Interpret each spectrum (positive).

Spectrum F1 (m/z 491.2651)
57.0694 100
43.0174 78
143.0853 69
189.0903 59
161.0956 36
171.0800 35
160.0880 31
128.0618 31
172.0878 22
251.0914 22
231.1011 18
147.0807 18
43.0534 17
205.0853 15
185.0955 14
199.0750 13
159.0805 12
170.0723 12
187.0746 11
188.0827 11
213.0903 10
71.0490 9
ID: Ion formula C27H39O8+; adduct and structure open. Confidence 0.93. Retention 4.2 min.
Peak formulas, by exact mass: 43.0174 = C2H3O+; 43.0534 = C3H7+; 57.0694 = C4H9+; 71.0490 = C4H7O+; 128.0618 = C10H8+•; 143.0853 = C11H11+; 147.0807 = C10H11O+; 159.0805 = C11H11O+; 160.0880 = C11H12O+•; 161.0956 = C11H13O+; 170.0723 = C12H10O+•; 171.0800 = C12H11O+; 172.0878 = C12H12O+•; 185.0955 = C13H13O+; 187.0746 = C12H11O2+; 188.0827 = C12H12O2+•; 189.0903 = C12H13O2+; 199.0750 = C13H11O2+; 205.0853 = C12H13O3+; 213.0903 = C14H13O2+; 231.1011 = C14H15O3+; 251.0914 = C13H15O5+

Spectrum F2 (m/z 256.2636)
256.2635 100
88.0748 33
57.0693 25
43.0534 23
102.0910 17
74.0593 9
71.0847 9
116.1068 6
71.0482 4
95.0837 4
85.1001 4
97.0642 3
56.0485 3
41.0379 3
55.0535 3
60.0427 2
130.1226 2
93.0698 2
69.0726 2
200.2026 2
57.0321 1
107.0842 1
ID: Tentative: Palmitamide (C16H33NO, [M+H]+), CCCCCCCCCCCCCCCC(N)=O, or a close isomer. Shorthand FA 16:0 amide. The spectrum does not place double bonds or branches. Retention 4.3 min.
Peak formulas, by exact mass: 55.0535 = C4H7+; 57.0693 = C4H9+; 71.0482 = C4H7O+; 71.0847 = C5H11+; 74.0593 = C3H8NO+; 85.1001 = C6H13+; 88.0748 = C4H10NO+; 97.0642 = C6H9O+; 102.0910 = C5H12NO+; 116.1068 = C6H14NO+; 130.1226 = C7H16NO+; 256.2635 = C16H34NO+ (precursor)

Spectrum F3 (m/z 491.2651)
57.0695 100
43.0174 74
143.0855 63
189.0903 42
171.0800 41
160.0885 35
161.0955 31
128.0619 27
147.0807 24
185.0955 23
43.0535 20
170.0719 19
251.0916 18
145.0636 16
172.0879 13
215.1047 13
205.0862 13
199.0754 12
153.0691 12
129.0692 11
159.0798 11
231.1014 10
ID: Ion formula C27H39O8+; adduct and structure open. Confidence 0.93. Retention 4.3 min.
Peak formulas, by exact mass: 43.0174 = C2H3O+; 43.0535 = C3H7+; 57.0695 = C4H9+; 128.0619 = C10H8+•; 129.0692 = C10H9+; 143.0855 = C11H11+; 145.0636 = C10H9O+; 147.0807 = C10H11O+; 153.0691 = C12H9+; 159.0798 = C11H11O+; 160.0885 = C11H12O+•; 161.0955 = C11H13O+; 170.0719 = C12H10O+•; 171.0800 = C12H11O+; 172.0879 = C12H12O+•; 185.0955 = C13H13O+; 189.0903 = C12H13O2+; 199.0754 = C13H11O2+; 205.0862 = C12H13O3+; 215.1047 = C14H15O2+; 231.1014 = C14H15O3+; 251.0916 = C13H15O5+

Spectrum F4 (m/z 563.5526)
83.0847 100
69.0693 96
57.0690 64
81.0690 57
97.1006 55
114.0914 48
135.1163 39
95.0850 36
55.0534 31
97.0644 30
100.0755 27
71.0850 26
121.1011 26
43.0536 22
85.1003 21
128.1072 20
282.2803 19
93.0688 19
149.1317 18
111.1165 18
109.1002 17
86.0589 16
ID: Ion formula C36H71N2O2+; adduct and structure open. Class: Fatty Acyls. Confidence 1.00. Retention 4.6 min.
Peak formulas, by exact mass: 43.0536 = C3H7+; 55.0534 = C4H7+; 57.0690 = C4H9+; 69.0693 = C5H9+; 71.0850 = C5H11+; 81.0690 = C6H9+; 83.0847 = C6H11+; 85.1003 = C6H13+; 86.0589 = C4H8NO+; 93.0688 = C7H9+; 95.0850 = C7H11+; 97.0644 = C6H9O+; 97.1006 = C7H13+; 100.0755 = C5H10NO+; 109.1002 = C8H13+; 111.1165 = C8H15+; 114.0914 = C6H12NO+; 121.1011 = C9H13+; 128.1072 = C7H14NO+; 135.1163 = C10H15+; 149.1317 = C11H17+; 282.2803 = C18H36NO+

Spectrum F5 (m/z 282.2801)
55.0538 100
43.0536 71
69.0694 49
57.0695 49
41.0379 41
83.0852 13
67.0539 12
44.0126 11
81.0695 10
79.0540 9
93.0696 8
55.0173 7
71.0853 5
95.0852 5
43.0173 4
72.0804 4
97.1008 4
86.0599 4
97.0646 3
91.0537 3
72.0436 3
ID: Ion formula C18H36NO+; adduct and structure open. May be an in-source fragment. Confidence 1.00. Retention 4.6 min.
Peak formulas, by exact mass: 41.0379 = C3H5+; 43.0536 = C3H7+; 44.0126 = CH2NO+; 55.0173 = C3H3O+; 55.0538 = C4H7+; 57.0695 = C4H9+; 67.0539 = C5H7+; 69.0694 = C5H9+; 71.0853 = C5H11+; 79.0540 = C6H7+; 81.0695 = C6H9+; 83.0852 = C6H11+; 93.0696 = C7H9+; 95.0852 = C7H11+

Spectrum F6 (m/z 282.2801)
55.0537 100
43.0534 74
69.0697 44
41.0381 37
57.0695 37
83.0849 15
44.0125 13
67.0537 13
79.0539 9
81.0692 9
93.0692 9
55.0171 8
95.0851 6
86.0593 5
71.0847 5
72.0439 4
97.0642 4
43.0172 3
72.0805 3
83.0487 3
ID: Ion formula C18H36NO+; adduct and structure open. May be an in-source fragment. Confidence 1.00. Retention 4.6 min.
Peak formulas, by exact mass: 41.0381 = C3H5+; 43.0534 = C3H7+; 44.0125 = CH2NO+; 55.0171 = C3H3O+; 55.0537 = C4H7+; 57.0695 = C4H9+; 67.0537 = C5H7+; 69.0697 = C5H9+; 71.0847 = C5H11+; 72.0439 = C3H6NO+; 79.0539 = C6H7+; 81.0692 = C6H9+; 83.0849 = C6H11+; 86.0593 = C4H8NO+; 93.0692 = C7H9+; 95.0851 = C7H11+

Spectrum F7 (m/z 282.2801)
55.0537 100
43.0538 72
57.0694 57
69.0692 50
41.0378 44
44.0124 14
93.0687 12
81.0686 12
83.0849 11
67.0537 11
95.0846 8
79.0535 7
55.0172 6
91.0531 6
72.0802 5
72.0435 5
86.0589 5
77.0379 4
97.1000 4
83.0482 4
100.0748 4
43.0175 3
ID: Likely formula C18H35NO ([M+H]+, ion C18H36NO+). Confidence 0.96. Retention 4.6 min.
Peak formulas, by exact mass: 41.0378 = C3H5+; 43.0538 = C3H7+; 44.0124 = CH2NO+; 55.0172 = C3H3O+; 55.0537 = C4H7+; 57.0694 = C4H9+; 67.0537 = C5H7+; 69.0692 = C5H9+; 72.0435 = C3H6NO+; 72.0802 = C4H10N+; 77.0379 = C6H5+; 79.0535 = C6H7+; 81.0686 = C6H9+; 83.0849 = C6H11+; 86.0589 = C4H8NO+; 91.0531 = C7H7+; 93.0687 = C7H9+; 95.0846 = C7H11+; 97.1000 = C7H13+

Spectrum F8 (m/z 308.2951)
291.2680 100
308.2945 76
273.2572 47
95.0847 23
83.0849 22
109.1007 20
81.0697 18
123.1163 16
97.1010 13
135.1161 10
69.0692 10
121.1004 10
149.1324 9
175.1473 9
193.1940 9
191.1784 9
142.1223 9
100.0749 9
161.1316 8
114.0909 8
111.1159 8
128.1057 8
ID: Ion formula C20H38NO+; adduct and structure open. Confidence 0.99. Retention 4.6 min.
Peak formulas, by exact mass: 69.0692 = C5H9+; 81.0697 = C6H9+; 83.0849 = C6H11+; 95.0847 = C7H11+; 97.1010 = C7H13+; 100.0749 = C5H10NO+; 109.1007 = C8H13+; 111.1159 = C8H15+; 114.0909 = C6H12NO+; 121.1004 = C9H13+; 123.1163 = C9H15+; 128.1057 = C7H14NO+; 135.1161 = C10H15+; 142.1223 = C8H16NO+; 149.1324 = C11H17+; 161.1316 = C12H17+; 191.1784 = C14H23+; 193.1940 = C14H25+; 273.2572 = C20H33+; 291.2680 = C20H35O+; 308.2945 = C20H38NO+ (precursor)

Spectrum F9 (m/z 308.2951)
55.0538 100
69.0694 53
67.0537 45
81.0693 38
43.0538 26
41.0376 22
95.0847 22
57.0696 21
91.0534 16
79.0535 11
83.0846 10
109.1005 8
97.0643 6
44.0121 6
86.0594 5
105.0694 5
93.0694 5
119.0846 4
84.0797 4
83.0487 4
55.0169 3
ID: Ion formula C20H38NO+; adduct and structure open. Confidence 0.98. Retention 4.6 min.
Peak formulas, by exact mass: 41.0376 = C3H5+; 43.0538 = C3H7+; 44.0121 = CH2NO+; 55.0538 = C4H7+; 57.0696 = C4H9+; 67.0537 = C5H7+; 69.0694 = C5H9+; 79.0535 = C6H7+; 81.0693 = C6H9+; 83.0846 = C6H11+; 86.0594 = C4H8NO+; 91.0534 = C7H7+; 93.0694 = C7H9+; 95.0847 = C7H11+; 97.0643 = C6H9O+; 105.0694 = C8H9+; 109.1005 = C8H13+

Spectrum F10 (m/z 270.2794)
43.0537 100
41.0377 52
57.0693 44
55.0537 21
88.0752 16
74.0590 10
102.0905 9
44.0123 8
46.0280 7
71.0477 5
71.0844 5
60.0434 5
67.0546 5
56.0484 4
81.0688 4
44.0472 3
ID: Likely formula C17H35NO ([M+H]+, ion C17H36NO+). Confidence 0.98. Retention 4.7 min.
Peak formulas, by exact mass: 41.0377 = C3H5+; 43.0537 = C3H7+; 44.0123 = CH2NO+; 46.0280 = CH4NO+; 55.0537 = C4H7+; 56.0484 = C3H6N+; 57.0693 = C4H9+; 60.0434 = C2H6NO+; 67.0546 = C5H7+; 71.0844 = C5H11+; 74.0590 = C3H8NO+; 81.0688 = C6H9+; 88.0752 = C4H10NO+; 102.0905 = C5H12NO+

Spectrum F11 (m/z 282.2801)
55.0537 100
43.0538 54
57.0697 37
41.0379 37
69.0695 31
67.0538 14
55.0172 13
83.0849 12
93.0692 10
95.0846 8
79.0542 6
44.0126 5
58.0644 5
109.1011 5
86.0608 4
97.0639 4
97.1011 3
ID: Ion formula C18H36NO+; adduct and structure open. Confidence 1.00. Retention 4.7 min.
Peak formulas, by exact mass: 41.0379 = C3H5+; 43.0538 = C3H7+; 44.0126 = CH2NO+; 55.0172 = C3H3O+; 55.0537 = C4H7+; 57.0697 = C4H9+; 58.0644 = C3H8N+; 67.0538 = C5H7+; 69.0695 = C5H9+; 79.0542 = C6H7+; 83.0849 = C6H11+; 93.0692 = C7H9+; 95.0846 = C7H11+; 109.1011 = C8H13+

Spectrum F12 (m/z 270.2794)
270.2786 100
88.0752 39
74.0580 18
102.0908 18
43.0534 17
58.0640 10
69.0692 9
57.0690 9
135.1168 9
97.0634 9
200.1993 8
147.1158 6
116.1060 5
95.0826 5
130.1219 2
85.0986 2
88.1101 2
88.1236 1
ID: Likely formula C17H35NO ([M+H]+, ion C17H36NO+). Confidence 0.98. Retention 4.7 min.
Peak formulas, by exact mass: 43.0534 = C3H7+; 57.0690 = C4H9+; 58.0640 = C3H8N+; 69.0692 = C5H9+; 88.0752 = C4H10NO+; 97.0634 = C6H9O+; 102.0908 = C5H12NO+; 116.1060 = C6H14NO+; 130.1219 = C7H16NO+; 135.1168 = C10H15+; 200.1993 = C12H26NO+; 270.2786 = C17H36NO+ (precursor)

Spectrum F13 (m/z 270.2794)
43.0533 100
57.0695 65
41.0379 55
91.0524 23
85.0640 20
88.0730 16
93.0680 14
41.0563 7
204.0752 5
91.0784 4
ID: Ion formula C17H36NO+; adduct and structure open. Confidence 1.00. Retention 4.7 min.
Peak formulas, by exact mass: 41.0379 = C3H5+; 43.0533 = C3H7+; 57.0695 = C4H9+; 85.0640 = C5H9O+

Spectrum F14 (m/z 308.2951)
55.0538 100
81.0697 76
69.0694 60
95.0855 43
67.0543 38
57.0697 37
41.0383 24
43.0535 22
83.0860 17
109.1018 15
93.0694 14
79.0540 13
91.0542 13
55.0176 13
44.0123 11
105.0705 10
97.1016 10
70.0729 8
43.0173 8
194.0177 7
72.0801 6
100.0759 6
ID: Likely formula C20H37NO ([M+H]+, ion C20H38NO+). Confidence 0.84. Retention 4.8 min.
Peak formulas, by exact mass: 41.0383 = C3H5+; 43.0173 = C2H3O+; 43.0535 = C3H7+; 44.0123 = CH2NO+; 55.0176 = C3H3O+; 55.0538 = C4H7+; 57.0697 = C4H9+; 67.0543 = C5H7+; 69.0694 = C5H9+; 72.0801 = C4H10N+; 79.0540 = C6H7+; 81.0697 = C6H9+; 83.0860 = C6H11+; 91.0542 = C7H7+; 93.0694 = C7H9+; 95.0855 = C7H11+; 97.1016 = C7H13+; 100.0759 = C5H10NO+; 105.0705 = C8H9+; 109.1018 = C8H13+

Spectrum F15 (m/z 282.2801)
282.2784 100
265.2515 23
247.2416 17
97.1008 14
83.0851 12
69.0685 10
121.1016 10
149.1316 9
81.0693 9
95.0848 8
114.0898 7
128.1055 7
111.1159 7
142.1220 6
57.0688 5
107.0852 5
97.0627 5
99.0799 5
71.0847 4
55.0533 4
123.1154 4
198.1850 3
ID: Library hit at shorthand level: FA 18:1 amide | C18H35NO | [M+H]+. The chain is known only by its carbons and double bonds. (fatty acid amide). Retention 4.8 min.
Peak formulas, by exact mass: 55.0533 = C4H7+; 57.0688 = C4H9+; 69.0685 = C5H9+; 71.0847 = C5H11+; 81.0693 = C6H9+; 83.0851 = C6H11+; 95.0848 = C7H11+; 97.1008 = C7H13+; 107.0852 = C8H11+; 111.1159 = C8H15+; 121.1016 = C9H13+; 123.1154 = C9H15+; 128.1055 = C7H14NO+; 142.1220 = C8H16NO+; 149.1316 = C11H17+; 247.2416 = C18H31+; 265.2515 = C18H33O+; 282.2784 = C18H36NO+ (precursor)

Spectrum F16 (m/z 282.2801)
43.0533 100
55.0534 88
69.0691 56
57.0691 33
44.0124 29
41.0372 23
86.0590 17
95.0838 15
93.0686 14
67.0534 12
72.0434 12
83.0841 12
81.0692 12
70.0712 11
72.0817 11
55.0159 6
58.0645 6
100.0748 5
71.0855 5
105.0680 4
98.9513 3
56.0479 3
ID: Likely formula C18H35NO ([M+H]+, ion C18H36NO+). Confidence 0.95. Retention 4.8 min.
Peak formulas, by exact mass: 43.0533 = C3H7+; 44.0124 = CH2NO+; 55.0534 = C4H7+; 57.0691 = C4H9+; 58.0645 = C3H8N+; 67.0534 = C5H7+; 69.0691 = C5H9+; 71.0855 = C5H11+; 72.0434 = C3H6NO+; 72.0817 = C4H10N+; 81.0692 = C6H9+; 86.0590 = C4H8NO+; 93.0686 = C7H9+; 100.0748 = C5H10NO+

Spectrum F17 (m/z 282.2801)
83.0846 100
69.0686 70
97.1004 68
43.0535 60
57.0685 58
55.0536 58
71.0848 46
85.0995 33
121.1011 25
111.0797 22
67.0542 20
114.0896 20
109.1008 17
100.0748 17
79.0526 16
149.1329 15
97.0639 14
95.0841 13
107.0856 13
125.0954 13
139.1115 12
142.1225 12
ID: Likely formula C18H35NO ([M+H]+, ion C18H36NO+). Class: Fatty Acyls. Confidence 0.84. Retention 4.8 min.
Peak formulas, by exact mass: 43.0535 = C3H7+; 55.0536 = C4H7+; 67.0542 = C5H7+; 69.0686 = C5H9+; 71.0848 = C5H11+; 83.0846 = C6H11+; 95.0841 = C7H11+; 97.0639 = C6H9O+; 97.1004 = C7H13+; 100.0748 = C5H10NO+; 107.0856 = C8H11+; 109.1008 = C8H13+; 111.0797 = C7H11O+; 121.1011 = C9H13+; 125.0954 = C8H13O+; 139.1115 = C9H15O+; 142.1225 = C8H16NO+; 149.1329 = C11H17+

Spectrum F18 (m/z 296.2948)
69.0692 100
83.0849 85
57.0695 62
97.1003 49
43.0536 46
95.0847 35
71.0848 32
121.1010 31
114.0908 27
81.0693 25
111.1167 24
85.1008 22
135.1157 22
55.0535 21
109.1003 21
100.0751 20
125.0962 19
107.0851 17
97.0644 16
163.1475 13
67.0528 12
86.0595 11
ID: Level 3: related to FA 18:1 amide, with +CH2 (+14.0157 Da). 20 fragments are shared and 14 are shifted. Ion C19H38NO+, neutral C19H37NO. Reads as one more CH2 (methylated form or homolog). Treat the relationship as a lead only. Retention 4.8 min.
Peak formulas, by exact mass: 55.0535 = C4H7+; 57.0695 = C4H9+; 69.0692 = C5H9+; 71.0848 = C5H11+; 81.0693 = C6H9+; 83.0849 = C6H11+; 85.1008 = C6H13+; 86.0595 = C4H8NO+; 95.0847 = C7H11+; 97.0644 = C6H9O+; 97.1003 = C7H13+; 100.0751 = C5H10NO+; 107.0851 = C8H11+; 109.1003 = C8H13+; 111.1167 = C8H15+; 114.0908 = C6H12NO+; 121.1010 = C9H13+; 125.0962 = C8H13O+; 135.1157 = C10H15+

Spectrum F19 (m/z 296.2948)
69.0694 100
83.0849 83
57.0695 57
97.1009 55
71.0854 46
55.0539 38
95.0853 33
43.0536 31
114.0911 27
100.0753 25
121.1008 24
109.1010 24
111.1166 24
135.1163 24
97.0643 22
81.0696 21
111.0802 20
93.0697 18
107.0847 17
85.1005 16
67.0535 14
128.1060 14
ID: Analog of FA 18:1 amide; mass difference +14.0157, +CH2. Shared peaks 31, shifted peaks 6. So [M+H]+ of C19H37NO. Likely change: one more CH2 (methylated form or homolog). Retention 4.9 min.
Peak formulas, by exact mass: 55.0539 = C4H7+; 57.0695 = C4H9+; 67.0535 = C5H7+; 69.0694 = C5H9+; 71.0854 = C5H11+; 81.0696 = C6H9+; 83.0849 = C6H11+; 85.1005 = C6H13+; 93.0697 = C7H9+; 95.0853 = C7H11+; 97.0643 = C6H9O+; 97.1009 = C7H13+; 100.0753 = C5H10NO+; 107.0847 = C8H11+; 109.1010 = C8H13+; 111.0802 = C7H11O+; 111.1166 = C8H15+; 114.0911 = C6H12NO+; 121.1008 = C9H13+; 128.1060 = C7H14NO+; 135.1163 = C10H15+

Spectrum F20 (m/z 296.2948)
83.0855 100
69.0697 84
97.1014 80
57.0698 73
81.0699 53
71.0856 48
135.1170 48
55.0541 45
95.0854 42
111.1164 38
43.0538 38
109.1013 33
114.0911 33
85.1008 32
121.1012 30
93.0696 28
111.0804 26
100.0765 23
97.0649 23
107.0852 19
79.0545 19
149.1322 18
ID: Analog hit: FA 18:1 amide | [M+H]+ | delta +14.0157 | +CH2. 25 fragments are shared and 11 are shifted. Formula C19H37NO, [M+H]+. Most simply one more CH2 (methylated form or homolog), position undetermined. The link is tentative. Retention 4.9 min.
Peak formulas, by exact mass: 55.0541 = C4H7+; 57.0698 = C4H9+; 69.0697 = C5H9+; 71.0856 = C5H11+; 79.0545 = C6H7+; 81.0699 = C6H9+; 83.0855 = C6H11+; 85.1008 = C6H13+; 93.0696 = C7H9+; 95.0854 = C7H11+; 97.0649 = C6H9O+; 97.1014 = C7H13+; 100.0765 = C5H10NO+; 107.0852 = C8H11+; 109.1013 = C8H13+; 111.0804 = C7H11O+; 111.1164 = C8H15+; 114.0911 = C6H12NO+; 121.1012 = C9H13+; 135.1170 = C10H15+; 149.1322 = C11H17+

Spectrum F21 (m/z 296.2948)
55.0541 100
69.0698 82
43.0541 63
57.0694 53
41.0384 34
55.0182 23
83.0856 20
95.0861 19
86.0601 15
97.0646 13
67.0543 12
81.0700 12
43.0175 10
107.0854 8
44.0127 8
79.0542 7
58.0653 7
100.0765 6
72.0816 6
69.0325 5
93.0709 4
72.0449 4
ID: Likely formula C19H37NO ([M+H]+, ion C19H38NO+). Confidence 0.82. Retention 4.9 min.
Peak formulas, by exact mass: 41.0384 = C3H5+; 43.0175 = C2H3O+; 43.0541 = C3H7+; 44.0127 = CH2NO+; 55.0182 = C3H3O+; 55.0541 = C4H7+; 57.0694 = C4H9+; 58.0653 = C3H8N+; 67.0543 = C5H7+; 69.0325 = C4H5O+; 69.0698 = C5H9+; 72.0816 = C4H10N+; 79.0542 = C6H7+; 81.0700 = C6H9+; 83.0856 = C6H11+; 86.0601 = C4H8NO+; 95.0861 = C7H11+; 97.0646 = C6H9O+; 100.0765 = C5H10NO+; 107.0854 = C8H11+

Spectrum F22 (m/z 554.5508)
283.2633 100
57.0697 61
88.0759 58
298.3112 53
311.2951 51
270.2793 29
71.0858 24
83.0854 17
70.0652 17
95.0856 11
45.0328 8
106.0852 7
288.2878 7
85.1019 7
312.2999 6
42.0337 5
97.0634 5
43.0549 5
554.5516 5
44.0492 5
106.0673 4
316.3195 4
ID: Ion formula C35H72NO3+; adduct and structure open. Confidence 0.99. Retention 4.9 min.
Peak formulas, by exact mass: 43.0549 = C3H7+; 45.0328 = C2H5O+; 57.0697 = C4H9+; 71.0858 = C5H11+; 83.0854 = C6H11+; 85.1019 = C6H13+; 95.0856 = C7H11+; 97.0634 = C6H9O+; 270.2793 = C17H36NO+; 283.2633 = C18H35O2+; 288.2878 = C17H38NO2+; 298.3112 = C19H40NO+; 311.2951 = C20H39O2+; 554.5516 = C35H72NO3+ (precursor)

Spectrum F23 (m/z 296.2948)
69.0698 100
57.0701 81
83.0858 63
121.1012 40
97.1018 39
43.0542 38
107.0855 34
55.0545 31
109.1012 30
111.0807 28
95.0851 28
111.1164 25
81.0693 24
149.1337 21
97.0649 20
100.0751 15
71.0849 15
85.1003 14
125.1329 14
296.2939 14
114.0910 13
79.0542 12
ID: Ion formula C19H38NO+; adduct and structure open. Confidence 1.00. Retention 4.9 min.
Peak formulas, by exact mass: 43.0542 = C3H7+; 55.0545 = C4H7+; 57.0701 = C4H9+; 69.0698 = C5H9+; 71.0849 = C5H11+; 79.0542 = C6H7+; 81.0693 = C6H9+; 83.0858 = C6H11+; 85.1003 = C6H13+; 95.0851 = C7H11+; 97.0649 = C6H9O+; 97.1018 = C7H13+; 100.0751 = C5H10NO+; 107.0855 = C8H11+; 109.1012 = C8H13+; 111.0807 = C7H11O+; 111.1164 = C8H15+; 114.0910 = C6H12NO+; 121.1012 = C9H13+; 125.1329 = C9H17+; 296.2939 = C19H38NO+ (precursor)

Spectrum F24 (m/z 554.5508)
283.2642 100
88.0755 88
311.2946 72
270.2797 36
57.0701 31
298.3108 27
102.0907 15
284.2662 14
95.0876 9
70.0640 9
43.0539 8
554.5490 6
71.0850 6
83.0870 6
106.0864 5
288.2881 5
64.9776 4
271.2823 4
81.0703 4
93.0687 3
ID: Ion formula C35H72NO3+; adduct and structure open. Confidence 0.99. Retention 4.9 min.
Peak formulas, by exact mass: 43.0539 = C3H7+; 57.0701 = C4H9+; 71.0850 = C5H11+; 270.2797 = C17H36NO+; 283.2642 = C18H35O2+; 288.2881 = C17H38NO2+; 298.3108 = C19H40NO+; 311.2946 = C20H39O2+; 554.5490 = C35H72NO3+ (precursor)

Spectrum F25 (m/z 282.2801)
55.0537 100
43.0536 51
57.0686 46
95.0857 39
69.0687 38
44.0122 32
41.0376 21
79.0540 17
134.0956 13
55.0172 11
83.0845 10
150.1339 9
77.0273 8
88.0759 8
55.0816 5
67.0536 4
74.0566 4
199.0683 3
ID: Likely formula C18H35NO ([M+H]+, ion C18H36NO+). Confidence 0.93. Retention 5.0 min.
Peak formulas, by exact mass: 41.0376 = C3H5+; 43.0536 = C3H7+; 44.0122 = CH2NO+; 55.0172 = C3H3O+; 55.0537 = C4H7+; 57.0686 = C4H9+; 69.0687 = C5H9+; 79.0540 = C6H7+; 83.0845 = C6H11+; 88.0759 = C4H10NO+; 95.0857 = C7H11+

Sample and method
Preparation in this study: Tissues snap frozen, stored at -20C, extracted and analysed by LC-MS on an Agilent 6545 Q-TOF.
Run type: standard
Study: Thapsia Chemical Defense
Tags: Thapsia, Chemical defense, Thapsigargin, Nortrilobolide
